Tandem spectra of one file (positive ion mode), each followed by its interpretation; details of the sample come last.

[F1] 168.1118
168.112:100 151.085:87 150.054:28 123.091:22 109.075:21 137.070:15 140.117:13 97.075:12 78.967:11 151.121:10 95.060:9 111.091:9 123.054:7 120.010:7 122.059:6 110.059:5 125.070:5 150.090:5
Composition C8H14N3O+; not identified further. RT = 0.4 min.
Assigned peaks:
95.060 C5H7N2+ (loss of C3H7NO)
97.075 C5H9N2+ (loss of C3H5NO)
109.075 C6H9N2+ (loss of C2H5NO)
110.059 C6H8NO+ (loss of C2H6N2)
111.091 C6H11N2+ (loss of C2H3NO)
122.059 C7H8NO+ (loss of CH6N2)
123.054 C6H7N2O+ (loss of C2H7N)
123.091 C7H11N2+ (loss of CH3NO)
125.070 C6H9N2O+ (loss of C2H5N)
137.070 C7H9N2O+ (loss of CH5N)
140.117 C7H14N3+ (loss of CO)
151.085 C8H11N2O+ (loss of NH3)
168.112 precursor

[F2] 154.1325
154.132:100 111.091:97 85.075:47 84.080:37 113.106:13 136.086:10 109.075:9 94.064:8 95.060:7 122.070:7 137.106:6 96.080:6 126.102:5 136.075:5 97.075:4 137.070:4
Composition C8H16N3+; not identified further. RT = 0.4 min.
Assigned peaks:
84.080 C5H10N+ (loss of C3H6N2)
85.075 C4H9N2+ (loss of C4H7N)
94.064 C6H8N+ (loss of C2H8N2)
95.060 C5H7N2+ (loss of C3H9N)
96.080 C6H10N+ (loss of C2H6N2)
97.075 C5H9N2+ (loss of C3H7N)
109.075 C6H9N2+ (loss of C2H7N)
111.091 C6H11N2+ (loss of C2H5N)
113.106 C6H13N2+ (loss of C2H3N)
126.102 C6H12N3+ (loss of C2H4)
137.106 C8H13N2+ (loss of NH3)
154.132 precursor

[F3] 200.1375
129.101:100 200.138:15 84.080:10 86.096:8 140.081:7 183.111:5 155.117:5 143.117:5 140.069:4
C9H18N3O2+; most likely C9H17N3O2 as [M+H]+. No structure assigned. RT = 0.4 min.
Assigned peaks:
84.080 C5H10N+
86.096 C5H12N+
129.101 C6H13N2O+ (loss of C3H5NO)
140.069 C7H10NO2+ (loss of C2H8N2)
140.081 C6H10N3O+ (loss of C3H8O)
143.117 C7H15N2O+ (loss of C2H3NO)
155.117 C8H15N2O+ (loss of CH3NO)
183.111 C9H15N2O2+ (loss of NH3)
200.138 precursor

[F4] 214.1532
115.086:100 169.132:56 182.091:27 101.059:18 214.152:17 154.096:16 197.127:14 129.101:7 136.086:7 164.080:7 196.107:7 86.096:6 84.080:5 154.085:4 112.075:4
C10H20N3O2+; most likely C10H19N3O2 as [M+H]+. No structure assigned. Likely class: Carboxylic acids and derivatives. RT = 0.5 min.
Assigned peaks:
84.080 C5H10N+
86.096 C5H12N+
101.059 C5H9O2+
112.075 C6H10NO+
115.086 C5H11N2O+ (loss of C5H9NO)
129.101 C6H13N2O+ (loss of C4H7NO)
136.086 C7H10N3+ (loss of C3H10O2)
154.085 C8H12NO2+ (loss of C2H8N2)
154.096 C7H12N3O+ (loss of C3H8O)
169.132 C9H17N2O+ (loss of CH3NO)
197.127 C10H17N2O2+ (loss of NH3)
214.152 precursor

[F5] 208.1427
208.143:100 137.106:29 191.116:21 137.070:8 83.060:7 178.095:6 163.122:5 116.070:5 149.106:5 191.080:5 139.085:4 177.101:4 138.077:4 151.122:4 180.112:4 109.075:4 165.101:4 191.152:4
Ion formula probably C11H18N3O+. RT = 0.5 min.
Assigned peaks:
83.060 C4H7N2+
109.075 C6H9N2+ (loss of C5H9NO)
137.070 C7H9N2O+ (loss of C4H9N)
137.106 C8H13N2+ (loss of C3H5NO)
138.077 C7H10N2O+•
139.085 C7H11N2O+ (loss of C4H7N)
149.106 C9H13N2+ (loss of C2H5NO)
151.122 C9H15N2+ (loss of C2H3NO)
163.122 C10H15N2+ (loss of CH3NO)
165.101 C9H13N2O+ (loss of C2H5N)
177.101 C10H13N2O+ (loss of CH5N)
178.095 C9H12N3O+ (loss of C2H6)
180.112 C9H14N3O+ (loss of C2H4)
191.116 C11H15N2O+ (loss of NH3)
208.143 precursor

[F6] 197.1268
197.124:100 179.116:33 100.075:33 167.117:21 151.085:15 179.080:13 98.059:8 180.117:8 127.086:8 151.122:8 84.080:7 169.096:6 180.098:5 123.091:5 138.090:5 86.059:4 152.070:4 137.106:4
No confident match or formula. RT = 0.6 min

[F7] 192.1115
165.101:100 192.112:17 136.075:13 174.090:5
Composition C10H14N3O+; not identified further. RT = 0.7 min.
Assigned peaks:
136.075 C8H10NO+ (loss of C2H4N2)
165.101 C9H13N2O+ (loss of HCN)
192.112 precursor

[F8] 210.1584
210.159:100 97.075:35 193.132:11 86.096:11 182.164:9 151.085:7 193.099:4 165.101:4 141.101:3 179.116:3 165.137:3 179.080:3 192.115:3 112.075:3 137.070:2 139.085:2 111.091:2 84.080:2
C11H20N3O+; most likely C11H19N3O as [M+H]+. No structure assigned. RT = 0.8 min.
Assigned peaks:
84.080 C5H10N+
86.096 C5H12N+
97.075 C5H9N2+
111.091 C6H11N2+ (loss of C5H9NO)
112.075 C6H10NO+ (loss of C5H10N2)
137.070 C7H9N2O+ (loss of C4H11N)
139.085 C7H11N2O+ (loss of C4H9N)
141.101 C7H13N2O+ (loss of C4H7N)
151.085 C8H11N2O+ (loss of C3H9N)
165.101 C9H13N2O+ (loss of C2H7N)
165.137 C10H17N2+ (loss of CH3NO)
179.116 C10H15N2O+ (loss of CH5N)
182.164 C10H20N3+ (loss of CO)
193.132 C11H17N2O+ (loss of NH3)
210.159 precursor

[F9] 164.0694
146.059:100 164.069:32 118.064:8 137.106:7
C9H10NO2+; most likely C9H9NO2 as [M+H]+. No structure assigned. RT = 0.8 min.
Assigned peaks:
118.064 C8H8N+ (loss of CH2O2)
146.059 C9H8NO+ (loss of H2O)
164.069 precursor

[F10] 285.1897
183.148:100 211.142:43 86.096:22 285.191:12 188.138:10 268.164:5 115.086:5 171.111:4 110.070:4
[M+H]+ of C13H24N4O3. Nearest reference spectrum Melanostatin, C1CCNC1C(=O)NC(CC(C)C)C(=O)NCC(N)=O; the fit is partial, so an isomer is as likely. Belongs to Organic acids and derivatives / Carboxylic acids and derivatives. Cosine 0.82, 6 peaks. RT = 0.8 min.
Assigned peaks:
86.096 C5H12N+
171.111 C8H15N2O2+
183.148 C10H19N2O+
188.138 C8H18N3O2+ (loss of C5H7NO)
211.142 C11H19N2O2+ (loss of C2H6N2O)
268.164 C13H22N3O3+ (loss of NH3)
285.191 precursor

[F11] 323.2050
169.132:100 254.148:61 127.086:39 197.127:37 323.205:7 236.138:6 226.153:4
Ion formula probably C16H27N4O3+. RT = 1.2 min.
Assigned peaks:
127.086 C6H11N2O+
169.132 C9H17N2O+
197.127 C10H17N2O2+
226.153 C11H20N3O2+ (loss of C5H7NO)
236.138 C12H18N3O2+ (loss of C4H9NO)
254.148 C12H20N3O3+ (loss of C4H7N)
323.205 precursor

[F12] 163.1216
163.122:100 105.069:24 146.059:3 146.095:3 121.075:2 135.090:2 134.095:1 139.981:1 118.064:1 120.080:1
C10H15N2+; most likely C10H14N2 as [M+H]+. No structure assigned. RT = 1.3 min.
Assigned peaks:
105.069 C8H9+ (loss of C2H6N2)
118.064 C8H8N+ (loss of C2H7N)
120.080 C8H10N+ (loss of C2H5N)
121.075 C7H9N2+ (loss of C3H6)
134.095 C9H12N+ (loss of CH3N)
135.090 C8H11N2+ (loss of C2H4)
146.095 C10H12N+ (loss of NH3)
163.122 precursor

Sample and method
Sample origin: Homo sapiens
Acquired on: Q Exactive
Run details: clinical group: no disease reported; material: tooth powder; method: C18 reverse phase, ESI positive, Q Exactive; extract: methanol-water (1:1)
Study: phase2 1000 teeth
Keywords: Teeth, Stains
